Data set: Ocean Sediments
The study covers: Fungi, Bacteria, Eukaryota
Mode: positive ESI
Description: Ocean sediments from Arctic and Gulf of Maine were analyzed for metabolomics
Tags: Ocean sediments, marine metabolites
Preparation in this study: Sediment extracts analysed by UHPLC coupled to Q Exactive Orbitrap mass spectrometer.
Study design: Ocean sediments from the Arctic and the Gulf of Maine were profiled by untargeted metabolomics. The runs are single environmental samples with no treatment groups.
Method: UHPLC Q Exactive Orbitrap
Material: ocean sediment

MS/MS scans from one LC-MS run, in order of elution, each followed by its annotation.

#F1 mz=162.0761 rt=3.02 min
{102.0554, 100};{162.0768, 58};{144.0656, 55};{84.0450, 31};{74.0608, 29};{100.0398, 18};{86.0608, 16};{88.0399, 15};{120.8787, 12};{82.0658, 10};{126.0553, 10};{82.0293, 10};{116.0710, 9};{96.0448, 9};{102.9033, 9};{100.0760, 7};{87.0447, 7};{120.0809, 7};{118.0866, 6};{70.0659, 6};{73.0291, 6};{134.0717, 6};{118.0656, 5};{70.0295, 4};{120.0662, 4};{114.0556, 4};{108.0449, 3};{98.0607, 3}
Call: Composition C6H12NO4+; not identified further.
Peaks:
70.0295: C3H4NO+ loss of C3H8O3
70.0659: C4H8N+ loss of C2H4O4
73.0291: C3H5O2+ loss of C3H7NO2
74.0608: C3H8NO+ loss of C3H4O3
82.0293: C4H4NO+ loss of C2H8O3
82.0658: C5H8N+ loss of CH4O4
84.0450: C4H6NO+ loss of C2H6O3
86.0608: C4H8NO+ loss of C2H4O3
87.0447: C4H7O2+ loss of C2H5NO2
88.0399: C3H6NO2+ loss of C3H6O2
96.0448: C5H6NO+ loss of CH6O3
100.0398: C4H6NO2+ loss of C2H6O2
100.0760: C5H10NO+ loss of CH2O3
102.0554: C4H8NO2+ loss of C2H4O2
116.0710: C5H10NO2+ loss of CH2O2
118.0866: C5H12NO2+ loss of CO2
126.0553: C6H8NO2+ loss of 2 H2O
144.0656: C6H10NO3+ loss of H2O
162.0768: precursor

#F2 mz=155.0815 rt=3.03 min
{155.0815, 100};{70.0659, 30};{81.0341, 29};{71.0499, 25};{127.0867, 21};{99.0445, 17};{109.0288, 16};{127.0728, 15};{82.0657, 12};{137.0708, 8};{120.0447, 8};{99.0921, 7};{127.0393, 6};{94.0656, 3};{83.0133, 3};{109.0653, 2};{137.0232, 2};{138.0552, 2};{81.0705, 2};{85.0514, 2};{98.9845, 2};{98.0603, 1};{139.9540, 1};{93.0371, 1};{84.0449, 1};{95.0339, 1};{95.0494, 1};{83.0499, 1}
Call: Composition C7H11N2O2+; not identified further.
Peaks:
70.0659: C4H8N+ loss of C3H3NO2
71.0499: C4H7O+ loss of C3H4N2O
81.0341: C5H5O+ loss of C2H6N2O
81.0705: C6H9+ loss of CH2N2O2
82.0657: C5H8N+ loss of C2H3NO2
83.0133: C4H3O2+ loss of C3H8N2
84.0449: C4H6NO+ loss of C3H5NO
94.0656: C6H8N+ loss of CH3NO2
98.0603: C5H8NO+ loss of C2H3NO
99.0445: C5H7O2+ loss of C2H4N2
99.0921: C5H11N2+ loss of C2O2
109.0288: C6H5O2+ loss of CH6N2
120.0447: C7H6NO+ loss of H2O + NH3
127.0867: C6H11N2O+ loss of CO
137.0708: C7H9N2O+ loss of H2O
138.0552: C7H8NO2+ loss of NH3
155.0815: precursor
Chance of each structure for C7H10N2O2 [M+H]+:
Cyclo-prolylglycine, O=C1NCC(=O)N2CCCC12, p=0.28
3-prop-2-enylpiperazine-2,5-dione, C=CCC1NC(=O)CNC1=O, p=0.06
6,7,8,8a-tetrahydro-4H-pyrrolo[1,2-a]pyrazine-1,3-dione, O=C1CN2CCCC2C(=O)N1, p=0.03
not listed, p=0.63

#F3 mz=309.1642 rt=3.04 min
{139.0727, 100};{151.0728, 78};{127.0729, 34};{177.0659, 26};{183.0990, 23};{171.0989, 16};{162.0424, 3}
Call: No annotation.

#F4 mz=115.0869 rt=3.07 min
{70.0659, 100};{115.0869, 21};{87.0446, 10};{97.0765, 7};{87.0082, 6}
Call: Composition C5H11N2O+; not identified further. Likely class: Carboxylic acids and derivatives.
Peaks:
70.0659: C4H8N+ loss of CH3NO
97.0765: C5H9N2+ loss of H2O
115.0869: precursor
Chance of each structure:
3-aminopiperidin-2-one, NC1CCCNC1=O as [M+H]+, p=0.18
Ornithine, NCCCC(N)C(=O)O as [M+H-H2O]+, p=0.10
not listed, p=0.72

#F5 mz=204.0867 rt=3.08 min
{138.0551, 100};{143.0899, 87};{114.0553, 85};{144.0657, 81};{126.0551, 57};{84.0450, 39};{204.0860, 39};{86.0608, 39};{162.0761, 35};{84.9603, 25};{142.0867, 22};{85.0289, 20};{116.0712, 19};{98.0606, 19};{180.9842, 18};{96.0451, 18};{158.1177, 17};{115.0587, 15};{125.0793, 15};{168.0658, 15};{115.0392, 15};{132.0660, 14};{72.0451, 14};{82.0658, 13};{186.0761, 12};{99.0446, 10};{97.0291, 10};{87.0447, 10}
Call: Composition C8H14NO5+; not identified further.
Peaks:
72.0451: C3H6NO+
82.0658: C5H8N+
84.0450: C4H6NO+
85.0289: C4H5O2+
86.0608: C4H8NO+
87.0447: C4H7O2+
96.0451: C5H6NO+
97.0291: C5H5O2+
98.0606: C5H8NO+
99.0446: C5H7O2+
114.0553: C5H8NO2+ loss of C3H6O3
115.0392: C5H7O3+ loss of C3H7NO2
116.0712: C5H10NO2+ loss of C3H4O3
126.0551: C6H8NO2+ loss of C2H6O3
132.0660: C5H10NO3+ loss of C3H4O2
138.0551: C7H8NO2+ loss of CH6O3
142.0867: C7H12NO2+ loss of CH2O3
144.0657: C6H10NO3+ loss of C2H4O2
162.0761: C6H12NO4+ loss of C2H2O
168.0658: C8H10NO3+ loss of 2 H2O
186.0761: C8H12NO4+ loss of H2O
204.0860: precursor

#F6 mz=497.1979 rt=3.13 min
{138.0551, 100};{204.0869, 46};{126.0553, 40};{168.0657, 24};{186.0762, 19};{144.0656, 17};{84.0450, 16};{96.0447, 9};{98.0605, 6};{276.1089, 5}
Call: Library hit: (NAG)(NAM)-None; C19H32N2O13; [M+H]+; C1(OC2OC(CO)C(O)C(O)C2NC(C)=O)C(CO)OC(O)C(NC(C)=O)C1OC(C)C(=O)O. Regioisomers cannot be ruled out by MS2. Compound class: Organooxygen compounds.
Peaks:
84.0450: C4H6NO+
98.0605: C5H8NO+
126.0553: C6H8NO2+
138.0551: C7H8NO2+
144.0656: C6H10NO3+
168.0657: C8H10NO3+
186.0762: C8H12NO4+
204.0869: C8H14NO5+ HexNAc oxonium
276.1089: C11H18NO7+ from *C1C(CO)OC(O)C(NC(C)=O)C1OC(C)C(=O)O

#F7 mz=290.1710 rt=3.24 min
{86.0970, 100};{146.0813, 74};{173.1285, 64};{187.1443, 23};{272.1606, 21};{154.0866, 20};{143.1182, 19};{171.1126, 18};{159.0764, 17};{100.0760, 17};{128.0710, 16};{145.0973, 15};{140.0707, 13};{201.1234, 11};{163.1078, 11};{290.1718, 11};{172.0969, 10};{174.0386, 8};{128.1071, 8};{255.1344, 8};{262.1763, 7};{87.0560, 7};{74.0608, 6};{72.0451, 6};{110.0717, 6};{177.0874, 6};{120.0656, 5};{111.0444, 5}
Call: C12H24N3O5+; most likely C12H23N3O5 as [M+H]+. No structure assigned.
Peaks:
72.0451: C3H6NO+
74.0608: C3H8NO+
86.0970: C5H12N+
87.0560: C3H7N2O+
100.0760: C5H10NO+
110.0717: C5H8N3+
111.0444: C6H7O2+
120.0656: C4H10NO3+
128.0710: C6H10NO2+
128.1071: C7H14NO+
140.0707: C7H10NO2+
143.1182: C7H15N2O+
145.0973: C6H13N2O2+
146.0813: C6H12NO3+
154.0866: C8H12NO2+
159.0764: C6H11N2O3+
163.1078: C6H15N2O3+
171.1126: C8H15N2O2+
172.0969: C8H14NO3+
173.1285: C8H17N2O2+
177.0874: C6H13N2O4+
187.1443: C9H19N2O2+
201.1234: C9H17N2O3+ loss of C3H7NO2
255.1344: C12H19N2O4+ loss of H2O + NH3
262.1763: C11H24N3O4+ loss of CO
272.1606: C12H22N3O4+ loss of H2O
290.1718: precursor

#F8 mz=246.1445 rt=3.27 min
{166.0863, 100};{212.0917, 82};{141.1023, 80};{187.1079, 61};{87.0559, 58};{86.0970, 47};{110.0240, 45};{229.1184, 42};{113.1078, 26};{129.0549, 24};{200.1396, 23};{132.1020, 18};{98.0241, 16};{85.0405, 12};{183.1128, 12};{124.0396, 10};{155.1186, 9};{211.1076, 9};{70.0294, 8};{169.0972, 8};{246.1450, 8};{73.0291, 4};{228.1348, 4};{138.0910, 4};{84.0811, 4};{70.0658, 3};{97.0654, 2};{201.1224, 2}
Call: C10H20N3O4+; most likely C10H19N3O4 as [M+H]+. No structure assigned. Likely class: Carboxylic acids and derivatives.
Peaks:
70.0294: C3H4NO+
73.0291: C3H5O2+
85.0405: C3H5N2O+
86.0970: C5H12N+
87.0559: C3H7N2O+
98.0241: C4H4NO2+
110.0240: C5H4NO2+
113.1078: C6H13N2+
124.0396: C6H6NO2+
129.0549: C6H9O3+
132.1020: C6H14NO2+
141.1023: C7H13N2O+
155.1186: C8H15N2O+ loss of C2H5NO3
166.0863: C9H12NO2+ loss of CH8N2O2
169.0972: C8H13N2O2+ loss of C2H7NO2
183.1128: C9H15N2O2+ loss of CH5NO2
187.1079: C8H15N2O3+ loss of C2H5NO
200.1396: C9H18N3O2+ loss of CH2O2
211.1076: C10H15N2O3+ loss of H2O + NH3
228.1348: C10H18N3O3+ loss of H2O
229.1184: C10H17N2O4+ loss of NH3
246.1450: precursor
Chance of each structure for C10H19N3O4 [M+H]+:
Asparaginyl-Isoleucine, CCC(C)C(NC(=O)C(N)CC(N)=O)C(=O)O, p=0.18
Asn-Leu, CC(C)CC(NC(=O)C(N)CC(N)=O)C(=O)O, p=0.04
not listed, p=0.78

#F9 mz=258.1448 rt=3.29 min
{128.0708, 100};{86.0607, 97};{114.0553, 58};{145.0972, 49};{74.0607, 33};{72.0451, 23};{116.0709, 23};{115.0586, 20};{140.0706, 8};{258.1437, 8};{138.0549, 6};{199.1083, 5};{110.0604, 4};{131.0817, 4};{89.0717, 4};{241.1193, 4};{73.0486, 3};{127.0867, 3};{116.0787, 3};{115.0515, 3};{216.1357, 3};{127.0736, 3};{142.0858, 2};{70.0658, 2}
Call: C11H20N3O4+; most likely C11H19N3O4 as [M+H]+. No structure assigned. Likely class: Carboxylic acids and derivatives.
Peaks:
72.0451: C3H6NO+
74.0607: C3H8NO+
86.0607: C4H8NO+
114.0553: C5H8NO2+
116.0709: C5H10NO2+
128.0708: C6H10NO2+
138.0549: C7H8NO2+
140.0706: C7H10NO2+
145.0972: C6H13N2O2+
199.1083: C9H15N2O3+ loss of C2H5NO
258.1437: precursor

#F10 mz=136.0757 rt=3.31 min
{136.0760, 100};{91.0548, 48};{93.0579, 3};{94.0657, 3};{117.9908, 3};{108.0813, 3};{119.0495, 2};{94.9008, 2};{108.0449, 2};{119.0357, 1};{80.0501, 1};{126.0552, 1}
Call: Composition C8H10NO+; not identified further. Likely class: Benzene and substituted derivatives.
Peaks:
91.0548: C7H7+ loss of CH3NO
94.0657: C6H8N+ loss of C2H2O
108.0813: C7H10N+ loss of CO
119.0495: C8H7O+ loss of NH3
136.0760: precursor

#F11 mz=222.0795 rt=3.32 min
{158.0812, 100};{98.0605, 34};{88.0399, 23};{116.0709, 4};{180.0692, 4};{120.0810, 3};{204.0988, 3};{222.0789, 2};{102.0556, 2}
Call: C8H16NO4S+; most likely C8H15NO4S as [M+H]+. No structure assigned. Likely class: Carboxylic acids and derivatives.
Peaks:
88.0399: C3H6NO2+
98.0605: C5H8NO+
116.0709: C5H10NO2+
158.0812: C7H12NO3+ loss of CH4OS
222.0789: precursor

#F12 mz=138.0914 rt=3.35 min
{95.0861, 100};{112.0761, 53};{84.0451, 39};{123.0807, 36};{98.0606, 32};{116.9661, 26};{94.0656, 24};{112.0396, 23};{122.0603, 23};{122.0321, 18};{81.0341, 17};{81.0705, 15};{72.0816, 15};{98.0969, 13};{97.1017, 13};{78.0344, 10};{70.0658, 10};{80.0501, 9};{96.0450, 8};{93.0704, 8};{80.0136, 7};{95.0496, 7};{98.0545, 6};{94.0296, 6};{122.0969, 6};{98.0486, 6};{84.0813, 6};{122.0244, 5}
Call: Composition C8H12NO+; not identified further.
Peaks:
70.0658: C4H8N+ loss of C4H4O
72.0816: C4H10N+ loss of C4H2O
78.0344: C5H4N+ loss of C3H8O
80.0136: C4H2NO+ loss of C4H10
80.0501: C5H6N+ loss of C3H6O
81.0341: C5H5O+ loss of C3H7N
81.0705: C6H9+ loss of C2H3NO
84.0451: C4H6NO+ loss of C4H6
84.0813: C5H10N+ loss of C3H2O
93.0704: C7H9+ loss of CH3NO
94.0296: C5H4NO+ loss of C3H8
94.0656: C6H8N+ loss of C2H4O
95.0496: C6H7O+ loss of C2H5N
95.0861: C7H11+ loss of HNCO
96.0450: C5H6NO+ loss of C3H6
98.0606: C5H8NO+ loss of C3H4
112.0761: C6H10NO+ loss of C2H2
122.0603: C7H8NO+ loss of CH4
